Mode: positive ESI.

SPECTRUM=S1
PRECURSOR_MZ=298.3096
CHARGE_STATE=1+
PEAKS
256.2640 <100> (C16H34NO+ loss of C3H6); 298.3141 <25>; 257.2646 <16>
Result: C19H40NO+; most likely C19H39NO as [M+H]+. No structure assigned. Class: Fatty Acyls. tR 11.3 min.
Candidates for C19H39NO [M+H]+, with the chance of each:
0.30 Palmitoylisopropylamide, CCCCCCCCCCCCCCCC(=O)NC(C)C
0.03 Hexadecanoic acid propylamide, CCCCCCCCCCCCCCCC(=O)NCCC
0.67 something else

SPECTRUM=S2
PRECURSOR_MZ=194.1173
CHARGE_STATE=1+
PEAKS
194.1175 <100> (C11H16NO2+ (precursor)); 135.0440 <42> (C8H7O2+ loss of C3H9N); 171.9496 <16>; 120.0813 <13> (C8H10N+ loss of C3H6O2); 170.9480 <11>;
133.9316 <8>; 154.9690 <7>; 123.0829 <6>
Result: C11H16NO2+; most likely C11H15NO2 as [M+H]+. No structure assigned. tR 11.4 min.
Candidates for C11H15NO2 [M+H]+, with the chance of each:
0.11 1,3-Benzodioxolylbutanamine, CCC(N)Cc1ccc2c(c1)OCO2
0.03 N-(1,3-benzodioxol-5-ylmethyl)propan-2-amine, CC(C)NCc1ccc2c(c1)OCO2
0.86 something else

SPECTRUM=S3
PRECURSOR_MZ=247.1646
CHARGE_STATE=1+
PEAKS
124.0864 <100> (C6H10N3+); 247.1679 <12> (C12H19N6+ (precursor)); 148.0863 <12> (C8H10N3+ loss of C4H9N3); 80.9462 <8>; 117.9615 <7>;
205.1568 <6>; 107.0626 <6>; 176.0714 <6>; 179.0825 <6>; 240.8624 <5>
Result: The ion is C12H19N6+. tR 12.2 min.

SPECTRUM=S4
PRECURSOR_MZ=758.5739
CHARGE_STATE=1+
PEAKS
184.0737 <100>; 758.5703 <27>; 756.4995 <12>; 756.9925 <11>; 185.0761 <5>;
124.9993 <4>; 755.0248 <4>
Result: Lipid PC 34:2 (C42H80NO8P, [M+H]+); chains and positions are not fixed. tR 12.6 min.

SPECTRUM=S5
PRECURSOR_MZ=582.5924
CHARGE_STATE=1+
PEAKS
282.2783 <100> (C18H36NO+); 537.5350 <86> (C34H69N2O2+ loss of C2H7N); 299.3066 <62> (C18H39N2O+); 538.5375 <47>; 283.2812 <35>;
300.3044 <17>; 281.2968 <17>; 284.2868 <11>; 539.5456 <10> (C34H71N2O2+ loss of C2H5N); 537.4488 <9>
Result: The ion is C36H76N3O2+. This ion alone may not settle the call. tR 12.6 min.

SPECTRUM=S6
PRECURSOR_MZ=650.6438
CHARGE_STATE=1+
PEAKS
264.2690 <100> (C18H34N+); 632.6334 <95> (C42H82NO2+ loss of H2O); 633.6358 <44>; 265.2715 <17>; 282.2791 <16> (C18H36NO+);
634.6454 <9>; 252.2686 <6> (C17H34N+); 614.6422 <5>; 647.4230 <4>; 283.2801 <3>
Result: Cer 18:1;O2/24:0, C42H83NO3, [M+H]+; ceramide by its class-specific fragments. tR 12.8 min.

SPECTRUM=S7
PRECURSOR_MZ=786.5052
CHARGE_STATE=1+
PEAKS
184.0731 <100>; 786.5145 <30>; 164.0092 <27>; 645.4846 <16>; 783.5656 <14>;
782.5744 <13>; 743.4575 <11> (C41H69NaO8P+ loss of C2H5N); 120.9666 <11>; 784.5874 <9>; 646.4856 <9>
Result: The ion is C43H74NNaO8P+. Class: Glycerophospholipids. This ion alone may not settle the call. tR 13.1 min.

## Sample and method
Mass spectrometer: maXis
This injection: run type: pooled QC
Data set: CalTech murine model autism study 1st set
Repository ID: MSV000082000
